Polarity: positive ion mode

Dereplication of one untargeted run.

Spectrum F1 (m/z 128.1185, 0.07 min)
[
    128.119 [122] precursor
    112.095 [70]
    111.092 [1000] C6H11N2+ loss of NH3
    85.076 [54] C4H9N2+ loss of C2H5N
    83.061 [33]
    70.065 [211] C4H8N+ loss of C2H6N2
    60.045 [55]
    59.061 [87] C2H7N2+ loss of C4H7N
]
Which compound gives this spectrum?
The ion is C6H14N3+. (p = 1.00).
Chance of each structure for C6H13N3 [M+H]+: 2-(2-methyl-4,5-dihydroimidazol-1-yl)ethanamine, CC1=NCCN1CCN: 0.10 | something else: 0.90

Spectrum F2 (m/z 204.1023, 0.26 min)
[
    204.102 [1000] precursor
    186.092 [20] C12H12NO+ loss of H2O
    177.111 [22]
    176.107 [178] C11H14NO+ loss of CO
    176.071 [6]
    158.097 [29] C11H12N+ loss of CH2O2
]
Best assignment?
The ion is C12H14NO2+. (p = 0.99)

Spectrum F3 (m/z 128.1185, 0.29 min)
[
    128.119 [125] precursor
    112.095 [67]
    111.092 [1000] C6H11N2+ loss of NH3
    86.060 [24]
    85.076 [322] C4H9N2+ loss of C2H5N
    83.061 [33]
    72.081 [24]
    70.065 [467] C4H8N+ loss of C2H6N2
    68.050 [22]
    60.045 [54]
    59.061 [123] C2H7N2+ loss of C4H7N
    58.066 [25]
]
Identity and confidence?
The ion is C6H14N3+. (p = 1.00).
Chance of each structure for C6H13N3 [M+H]+: 2-(2-methyl-4,5-dihydroimidazol-1-yl)ethanamine, CC1=NCCN1CCN: 0.10 | something else: 0.90

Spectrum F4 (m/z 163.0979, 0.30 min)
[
    163.098 [659] precursor
    148.087 [38]
    140.082 [180]
    136.087 [259] C7H10N3+ loss of HCN
    124.087 [70] C6H10N3+ loss of C2HN
    123.079 [494] C6H9N3+•
    123.075 [74]
    123.067 [70] C5H7N4+ loss of C3H4
    122.072 [1000] C6H8N3+ loss of C2H3N
    121.064 [139] C6H7N3+•
    97.076 [106] C5H9N2+ loss of C3H2N2
    95.060 [96] C5H7N2+ loss of C3H4N2
    83.061 [38]
    82.053 [443]
    81.045 [397] C4H5N2+ loss of C4H6N2
    80.037 [39]
    68.050 [31]
    54.034 [385] C3H4N+
]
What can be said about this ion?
The ion is C8H11N4+. (p = 1.00)

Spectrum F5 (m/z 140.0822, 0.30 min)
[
    140.082 [437] precursor
    122.072 [442] C6H8N3+ loss of H2O
    116.972 [92]
    113.964 [53]
    107.061 [46]
    99.092 [39]
    99.075 [56]
    99.055 [178] C4H7N2O+ loss of C2H3N
    98.071 [1000] C4H8N3+ loss of C2H2O
    97.076 [47] C5H9N2+ loss of HNCO
    95.060 [41] C5H7N2+ loss of CH3NO
    81.045 [46] C4H5N2+ loss of C2H5NO
    74.097 [48]
    71.061 [53] C3H7N2+ loss of C3H3NO
    59.061 [49] C2H7N2+ loss of C4H3NO
    58.029 [107] C2H4NO+ loss of C4H6N2
    57.045 [48] C2H5N2+ loss of C4H5NO
    56.050 [40] C3H6N+ loss of C3H4N2O
]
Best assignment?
The ion is C6H10N3O+. (p = 0.99)

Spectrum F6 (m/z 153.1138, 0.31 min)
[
    153.114 [964] precursor
    136.087 [199] C7H10N3+ loss of NH3
    126.103 [73] C6H12N3+ loss of HCN
    122.072 [153] C6H8N3+ loss of CH5N
    114.103 [95] C5H12N3+ loss of C2HN
    113.107 [93] C6H13N2+ loss of CN2
    112.087 [1000] C5H10N3+ loss of C2H3N
    111.092 [368] C6H11N2+ loss of CH2N2
    111.079 [449]
    110.072 [313] C5H8N3+ loss of C2H5N
    109.076 [100] C6H9N2+ loss of CH4N2
    97.076 [64] C5H9N2+ loss of C2H4N2
    95.060 [206] C5H7N2+ loss of C2H6N2
    85.076 [116] C4H9N2+ loss of C3H4N2
    72.081 [109] C4H10N+ loss of C3H3N3
    71.061 [78] C3H7N2+ loss of C4H6N2
    70.065 [171] C4H8N+ loss of C3H5N3
    68.050 [68] C4H6N+ loss of C3H7N3
]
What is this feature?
The ion is C7H13N4+. (p = 0.98)

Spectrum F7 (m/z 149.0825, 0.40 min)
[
    149.082 [165] precursor
    128.020 [42]
    122.072 [30]
    111.079 [27]
    110.084 [20]
    110.071 [23]
    109.076 [83] C6H9N2+ loss of CN2
    109.064 [56]
    108.068 [151] C6H8N2+•
    108.056 [64] C5H6N3+ loss of C2H3N
    107.061 [103] C6H7N2+ loss of CH2N2
    82.053 [32]
    68.033 [43]
    67.029 [1000] C3H3N2+ loss of C4H6N2
    66.034 [41] C4H4N+ loss of C3H5N3
]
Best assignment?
The ion is C7H9N4+. (p = 1.00)

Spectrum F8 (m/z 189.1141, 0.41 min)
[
    189.114 [428] precursor
    187.098 [80]
    173.082 [122] C9H9N4+ loss of CH4
    167.056 [105]
    149.082 [989] C7H9N4+ loss of C3H4
    148.087 [1000] C8H10N3+ loss of C2H3N
    147.079 [96]
    147.067 [73] C7H7N4+ loss of C3H6
    136.960 [82]
    124.087 [114] C6H10N3+ loss of C4H3N
    121.973 [148]
    121.967 [84]
    108.056 [137] C5H6N3+ loss of C5H7N
    107.061 [687] C6H7N2+ loss of C4H6N2
    106.053 [86]
    80.050 [148] C5H6N+
    67.029 [407] C3H3N2+
    66.034 [189] C4H4N+
]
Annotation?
The ion is C10H13N4+. (p = 0.97)

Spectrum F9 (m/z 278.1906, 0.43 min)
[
    278.191 [1000] precursor
    234.136 [75]
    233.133 [359] C18H17+ loss of C2H7N
    218.109 [57] C17H14+•
    205.102 [47] C16H13+ loss of C4H11N
    204.044 [53]
    191.086 [133] C15H11+ loss of C5H13N
    156.012 [35]
    155.086 [58] C12H11+
    149.024 [222]
    124.087 [28]
    118.073 [32]
    117.070 [249] C9H9+
    105.070 [257] C8H9+
    91.054 [316] C7H7+
    84.081 [93] C5H10N+
    80.948 [30]
    58.066 [29] C3H8N+
]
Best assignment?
The ion is C20H24N+. (p = 1.00)

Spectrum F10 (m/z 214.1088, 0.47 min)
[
    214.109 [320] precursor
    188.106 [115] C10H12N4+•
    175.099 [176] C9H11N4+ loss of C2HN
    174.091 [1000] C9H10N4+•
    173.083 [678] C9H9N4+ loss of C2H3N
    172.075 [55]
    150.067 [54]
    148.087 [61] C8H10N3+ loss of C3H2N2
    146.072 [109] C8H8N3+ loss of C3H4N2
    136.087 [56] C7H10N3+ loss of C4H2N2
    134.072 [152] C7H8N3+ loss of C4H4N2
    133.064 [243] C7H7N3+•
    132.056 [319] C7H6N3+ loss of C4H6N2
    122.072 [78] C6H8N3+ loss of C5H4N2
    107.060 [59] C6H7N2+
    93.045 [76] C5H5N2+
    92.037 [109] C5H4N2+•
    91.029 [129] C5H3N2+
]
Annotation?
The ion is C11H12N5+. (p = 0.96)

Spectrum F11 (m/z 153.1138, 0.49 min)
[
    153.114 [523] precursor
    136.087 [255] C7H10N3+ loss of NH3
    122.072 [58] C6H8N3+ loss of CH5N
    114.103 [66] C5H12N3+ loss of C2HN
    112.087 [1000] C5H10N3+ loss of C2H3N
    111.092 [323] C6H11N2+ loss of CH2N2
    111.079 [608]
    110.072 [530] C5H8N3+ loss of C2H5N
    109.076 [72] C6H9N2+ loss of CH4N2
    97.076 [62] C5H9N2+ loss of C2H4N2
    95.060 [193] C5H7N2+ loss of C2H6N2
    85.076 [157] C4H9N2+ loss of C3H4N2
    83.061 [52] C4H7N2+ loss of C3H6N2
    71.061 [94] C3H7N2+ loss of C4H6N2
    70.065 [204] C4H8N+ loss of C3H5N3
    69.045 [57] C3H5N2+ loss of C4H8N2
    68.050 [59] C4H6N+ loss of C3H7N3
    59.061 [55] C2H7N2+ loss of C5H6N2
]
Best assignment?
The ion is C7H13N4+. (p = 0.98)

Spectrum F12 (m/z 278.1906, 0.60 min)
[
    278.191 [1000] precursor
    234.136 [76]
    233.133 [361] C18H17+ loss of C2H7N
    218.109 [56] C17H14+•
    205.102 [42] C16H13+ loss of C4H11N
    204.044 [209]
    191.086 [133] C15H11+ loss of C5H13N
    178.078 [42] C14H10+•
    156.012 [95]
    155.086 [40] C12H11+
    149.023 [74]
    124.087 [125]
    117.070 [274] C9H9+
    108.044 [60]
    105.070 [279] C8H9+
    92.058 [39]
    91.054 [328] C7H7+
    84.081 [65] C5H10N+
]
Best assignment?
The ion is C20H24N+. Likely class: Dibenzocycloheptenes. (p = 1.00)

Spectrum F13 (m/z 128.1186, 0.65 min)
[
    128.119 [129] precursor
    112.095 [67]
    111.092 [1000] C6H11N2+ loss of NH3
    85.076 [402] C4H9N2+ loss of C2H5N
    83.061 [34]
    71.069 [23]
    70.065 [545] C4H8N+ loss of C2H6N2
    68.050 [21]
    60.045 [53]
    59.061 [140] C2H7N2+ loss of C4H7N
]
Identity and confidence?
The ion is C6H14N3+. (p = 1.00).
Chance of each structure for C6H13N3 [M+H]+: 2-(2-methyl-4,5-dihydroimidazol-1-yl)ethanamine, CC1=NCCN1CCN: 0.10 | something else: 0.90

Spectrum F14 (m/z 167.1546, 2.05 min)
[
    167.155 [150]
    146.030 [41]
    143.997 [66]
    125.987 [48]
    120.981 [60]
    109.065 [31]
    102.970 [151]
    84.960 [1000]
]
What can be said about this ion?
No annotation.

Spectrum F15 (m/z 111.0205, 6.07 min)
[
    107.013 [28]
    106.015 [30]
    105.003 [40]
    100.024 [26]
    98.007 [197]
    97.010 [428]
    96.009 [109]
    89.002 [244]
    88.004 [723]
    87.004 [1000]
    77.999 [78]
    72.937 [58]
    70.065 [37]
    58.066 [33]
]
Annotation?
Unassigned.

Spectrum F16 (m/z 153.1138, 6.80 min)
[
    153.114 [492] precursor
    136.088 [204] C7H10N3+ loss of NH3
    112.087 [1000] C5H10N3+ loss of C2H3N
    111.092 [272] C6H11N2+ loss of CH2N2
    111.079 [229]
    110.072 [169] C5H8N3+ loss of C2H5N
    110.060 [83]
    109.076 [72] C6H9N2+ loss of CH4N2
    98.071 [79] C4H8N3+ loss of C3H5N
    95.061 [98] C5H7N2+ loss of C2H6N2
    91.891 [87]
    90.001 [88]
    89.002 [103]
    85.076 [159] C4H9N2+ loss of C3H4N2
    71.061 [90] C3H7N2+ loss of C4H6N2
    70.065 [190] C4H8N+ loss of C3H5N3
    68.050 [74] C4H6N+ loss of C3H7N3
    59.061 [78] C2H7N2+ loss of C5H6N2
]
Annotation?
The ion is C7H13N4+. (p = 1.00)

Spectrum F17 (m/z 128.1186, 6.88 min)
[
    128.119 [119] precursor
    112.095 [83]
    111.092 [1000] C6H11N2+ loss of NH3
    88.076 [38]
    87.092 [50] C4H11N2+ loss of C2H3N
    86.097 [37]
    86.079 [32]
    86.060 [64]
    85.076 [302] C4H9N2+ loss of C2H5N
    84.081 [30]
    84.045 [34]
    83.061 [85] C4H7N2+ loss of C2H7N
    72.081 [25]
    71.049 [54]
    70.065 [408] C4H8N+ loss of C2H6N2
    60.045 [212]
    59.061 [264] C2H7N2+ loss of C4H7N
    58.066 [38]
]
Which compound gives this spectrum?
The ion is C6H14N3+. (p = 1.00).
Chance of each structure for C6H13N3 [M+H]+: 2-(2-methyl-4,5-dihydroimidazol-1-yl)ethanamine, CC1=NCCN1CCN: 0.10 | something else: 0.90

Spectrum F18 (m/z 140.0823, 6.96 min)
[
    140.082 [379] precursor
    122.072 [517] C6H8N3+ loss of H2O
    118.968 [90]
    116.972 [286]
    113.964 [142]
    100.051 [102] C3H6N3O+ loss of C3H4
    99.092 [166]
    99.055 [138] C4H7N2O+ loss of C2H3N
    98.097 [149]
    98.071 [1000] C4H8N3+ loss of C2H2O
    97.076 [104] C5H9N2+ loss of HNCO
    95.060 [74] C5H7N2+ loss of CH3NO
    82.065 [84] C5H8N+ loss of CH2N2O
    74.097 [513]
    70.066 [101] C4H8N+ loss of C2H2N2O
    59.061 [110] C2H7N2+ loss of C4H3NO
    58.066 [59] C3H8N+ loss of C3H2N2O
    58.029 [83] C2H4NO+ loss of C4H6N2
]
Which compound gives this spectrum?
Likely formula C6H9N3O ([M+H]+, ion C6H10N3O+). (p = 0.91)

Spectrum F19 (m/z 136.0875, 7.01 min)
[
    136.087 [1000] precursor
    134.072 [80]
    111.056 [377]
    109.076 [342] C6H9N2+ loss of HCN
    97.076 [105] C5H9N2+ loss of C2HN
    97.040 [60]
    96.068 [343]
    96.056 [358] C4H6N3+ loss of C3H4
    95.061 [479] C5H7N2+ loss of C2H3N
    94.065 [50] C6H8N+ loss of CH2N2
    94.053 [61] C5H6N2+•
    91.891 [88]
    83.061 [78] C4H7N2+ loss of C3H3N
    68.050 [247] C4H6N+ loss of C3H4N2
    56.050 [116] C3H6N+ loss of C4H4N2
    55.042 [109]
    55.030 [50] C2H3N2+ loss of C5H7N
    54.034 [89] C3H4N+ loss of C4H6N2
]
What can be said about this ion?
The ion is C7H10N3+. (p = 0.94)

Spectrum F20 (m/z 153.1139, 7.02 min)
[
    153.114 [716] precursor
    136.087 [243] C7H10N3+ loss of NH3
    126.103 [50] C6H12N3+ loss of HCN
    114.103 [75] C5H12N3+ loss of C2HN
    113.091 [50]
    112.087 [1000] C5H10N3+ loss of C2H3N
    111.092 [364] C6H11N2+ loss of CH2N2
    111.079 [145]
    110.072 [247] C5H8N3+ loss of C2H5N
    109.076 [84] C6H9N2+ loss of CH4N2
    97.076 [56] C5H9N2+ loss of C2H4N2
    95.060 [216] C5H7N2+ loss of C2H6N2
    85.076 [136] C4H9N2+ loss of C3H4N2
    72.081 [91] C4H10N+ loss of C3H3N3
    71.061 [77] C3H7N2+ loss of C4H6N2
    70.065 [214] C4H8N+ loss of C3H5N3
    69.045 [47] C3H5N2+ loss of C4H8N2
    68.050 [60] C4H6N+ loss of C3H7N3
]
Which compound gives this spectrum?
The ion is C7H13N4+. (p = 1.00)

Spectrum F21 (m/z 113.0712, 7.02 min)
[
    113.071 [417] precursor
    98.007 [50]
    97.076 [120]
    96.081 [310]
    95.060 [373] C5H7N2+ loss of H2O
    89.002 [81]
    85.076 [84] C4H9N2+ loss of CO
    84.064 [74]
    83.061 [1000] C4H7N2+ loss of CH2O
    79.054 [56]
    73.076 [63]
    72.081 [85]
    71.061 [216] C3H7N2+ loss of C2H2O
    70.065 [554] C4H8N+ loss of HNCO
    69.045 [130] C3H5N2+ loss of C2H4O
    58.066 [144] C3H8N+ loss of C2HNO
    56.050 [57] C3H6N+ loss of C2H3NO
    54.034 [138] C3H4N+ loss of C2H5NO
]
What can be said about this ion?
The ion is C5H9N2O+. (p = 1.00)

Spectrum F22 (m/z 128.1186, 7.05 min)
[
    128.119 [114] precursor
    112.095 [73]
    111.092 [1000] C6H11N2+ loss of NH3
    88.076 [21]
    86.097 [21]
    86.080 [20]
    86.060 [29]
    85.076 [342] C4H9N2+ loss of C2H5N
    83.061 [85] C4H7N2+ loss of C2H7N
    72.081 [21]
    71.069 [28]
    71.050 [25]
    70.066 [493] C4H8N+ loss of C2H6N2
    68.050 [27]
    60.045 [126]
    59.061 [235] C2H7N2+ loss of C4H7N
]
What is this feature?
The ion is C6H14N3+. (p = 1.00).
Chance of each structure for C6H13N3 [M+H]+: 2-(2-methyl-4,5-dihydroimidazol-1-yl)ethanamine, CC1=NCCN1CCN: 0.10 | something else: 0.90

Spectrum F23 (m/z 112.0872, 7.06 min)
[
    112.087 [1000] precursor
    110.072 [18]
    98.007 [37]
    97.076 [17]
    96.081 [114]
    95.061 [156] C5H7N2+ loss of NH3
    89.002 [72]
    88.004 [25]
    85.076 [73] C4H9N2+ loss of HCN
    83.061 [367] C4H7N2+ loss of CH3N
    72.081 [20] C4H10N+ loss of CN2
    71.061 [107] C3H7N2+ loss of C2H3N
    70.066 [345] C4H8N+ loss of CH2N2
    69.045 [45] C3H5N2+ loss of C2H5N
    68.050 [49] C4H6N+ loss of CH4N2
    58.066 [60] C3H8N+ loss of C2H2N2
    56.050 [30] C3H6N+ loss of C2H4N2
    54.034 [60] C3H4N+ loss of C2H6N2
]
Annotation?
Likely formula C5H9N3 ([M+H]+, ion C5H10N3+). (p = 0.94)

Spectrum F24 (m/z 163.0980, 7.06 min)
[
    163.098 [900] precursor
    148.087 [110]
    146.072 [56] C8H8N3+ loss of NH3
    140.082 [109]
    136.088 [247] C7H10N3+ loss of HCN
    124.087 [137] C6H10N3+ loss of C2HN
    123.079 [381] C6H9N3+•
    123.067 [73] C5H7N4+ loss of C3H4
    122.072 [1000] C6H8N3+ loss of C2H3N
    121.076 [83] C7H9N2+ loss of CH2N2
    121.064 [91]
    120.056 [65] C6H6N3+ loss of C2H5N
    97.076 [214] C5H9N2+ loss of C3H2N2
    95.060 [132] C5H7N2+ loss of C3H4N2
    83.061 [83] C4H7N2+ loss of C4H4N2
    82.053 [394]
    81.045 [390] C4H5N2+ loss of C4H6N2
    54.034 [337] C3H4N+
]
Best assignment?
The ion is C8H11N4+. (p = 1.00)

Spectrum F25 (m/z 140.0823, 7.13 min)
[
    140.082 [393] precursor
    122.072 [436] C6H8N3+ loss of H2O
    116.972 [187]
    100.087 [83]
    100.051 [97] C3H6N3O+ loss of C3H4
    99.092 [104]
    99.055 [138] C4H7N2O+ loss of C2H3N
    98.961 [53]
    98.097 [74]
    98.071 [1000] C4H8N3+ loss of C2H2O
    97.076 [83] C5H9N2+ loss of HNCO
    95.060 [145] C5H7N2+ loss of CH3NO
    82.065 [71] C5H8N+ loss of CH2N2O
    74.097 [292]
    71.061 [59] C3H7N2+ loss of C3H3NO
    70.065 [53] C4H8N+ loss of C2H2N2O
    59.061 [89] C2H7N2+ loss of C4H3NO
    58.029 [62] C2H4NO+ loss of C4H6N2
]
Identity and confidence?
Likely formula C6H9N3O ([M+H]+, ion C6H10N3O+). (p = 0.91)

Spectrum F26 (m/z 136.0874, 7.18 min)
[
    136.087 [1000] precursor
    134.072 [96]
    111.056 [264]
    110.072 [93] C5H8N3+ loss of C2H2
    109.076 [420] C6H9N2+ loss of HCN
    108.068 [76] C6H8N2+•
    97.076 [91] C5H9N2+ loss of C2HN
    96.068 [306]
    96.056 [361] C4H6N3+ loss of C3H4
    95.060 [641] C5H7N2+ loss of C2H3N
    94.053 [118] C5H6N2+•
    93.045 [97] C5H5N2+ loss of C2H5N
    69.045 [80] C3H5N2+ loss of C4H5N
    68.050 [195] C4H6N+ loss of C3H4N2
    56.050 [125] C3H6N+ loss of C4H4N2
    55.042 [121]
    55.030 [70] C2H3N2+ loss of C5H7N
    54.034 [74] C3H4N+ loss of C4H6N2
]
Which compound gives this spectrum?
The ion is C7H10N3+. (p = 0.94)

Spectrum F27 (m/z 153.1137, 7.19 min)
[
    153.114 [670] precursor
    136.087 [218] C7H10N3+ loss of NH3
    114.103 [89] C5H12N3+ loss of C2HN
    113.108 [59] C6H13N2+ loss of CN2
    112.087 [1000] C5H10N3+ loss of C2H3N
    111.092 [352] C6H11N2+ loss of CH2N2
    111.079 [149]
    110.071 [269] C5H8N3+ loss of C2H5N
    109.076 [67] C6H9N2+ loss of CH4N2
    96.081 [45] C6H10N+ loss of CH3N3
    95.060 [199] C5H7N2+ loss of C2H6N2
    85.076 [131] C4H9N2+ loss of C3H4N2
    83.061 [61] C4H7N2+ loss of C3H6N2
    72.081 [62] C4H10N+ loss of C3H3N3
    71.061 [90] C3H7N2+ loss of C4H6N2
    70.066 [237] C4H8N+ loss of C3H5N3
    69.045 [47] C3H5N2+ loss of C4H8N2
    68.050 [66] C4H6N+ loss of C3H7N3
]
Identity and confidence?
The ion is C7H13N4+. (p = 0.98)

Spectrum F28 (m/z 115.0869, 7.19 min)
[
    115.087 [110] precursor
    98.097 [83]
    97.076 [252] C5H9N2+ loss of H2O
    88.022 [47]
    84.064 [49]
    75.056 [32]
    75.011 [34]
    74.060 [83] C3H8NO+ loss of C2H3N
    73.076 [1000] C3H9N2+ loss of C2H2O
    72.081 [284] C4H10N+ loss of HNCO
    71.061 [50] C3H7N2+ loss of C2H4O
    70.065 [201] C4H8N+ loss of CH3NO
    60.045 [74] C2H6NO+ loss of C3H5N
    59.991 [34]
    59.037 [117]
    58.066 [64] C3H8N+ loss of C2H3NO
    56.050 [271] C3H6N+ loss of C2H5NO
    55.055 [41] C4H7+ loss of CH4N2O
]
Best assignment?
Likely formula C5H10N2O ([M+H]+, ion C5H11N2O+). (p = 0.98).
Chance of each structure for C5H10N2O [M+H]+: N'-prop-1-en-2-ylacetohydrazide, C=C(C)NNC(C)=O: 0.08 | N'-[(E)-prop-1-enyl]acetohydrazide, CC=CNNC(C)=O: 0.06 | something else: 0.86

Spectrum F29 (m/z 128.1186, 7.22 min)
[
    128.119 [143] precursor
    112.095 [67]
    111.092 [1000] C6H11N2+ loss of NH3
    88.076 [21]
    87.092 [32]
    86.080 [25]
    86.060 [26]
    85.076 [429] C4H9N2+ loss of C2H5N
    84.081 [25]
    83.061 [91] C4H7N2+ loss of C2H7N
    72.081 [20]
    71.069 [20]
    70.065 [520] C4H8N+ loss of C2H6N2
    60.045 [203]
    59.061 [266] C2H7N2+ loss of C4H7N
    58.066 [24]
]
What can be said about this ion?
The ion is C6H14N3+. (p = 1.00).
Chance of each structure for C6H13N3 [M+H]+: 2-(2-methyl-4,5-dihydroimidazol-1-yl)ethanamine, CC1=NCCN1CCN: 0.10 | something else: 0.90
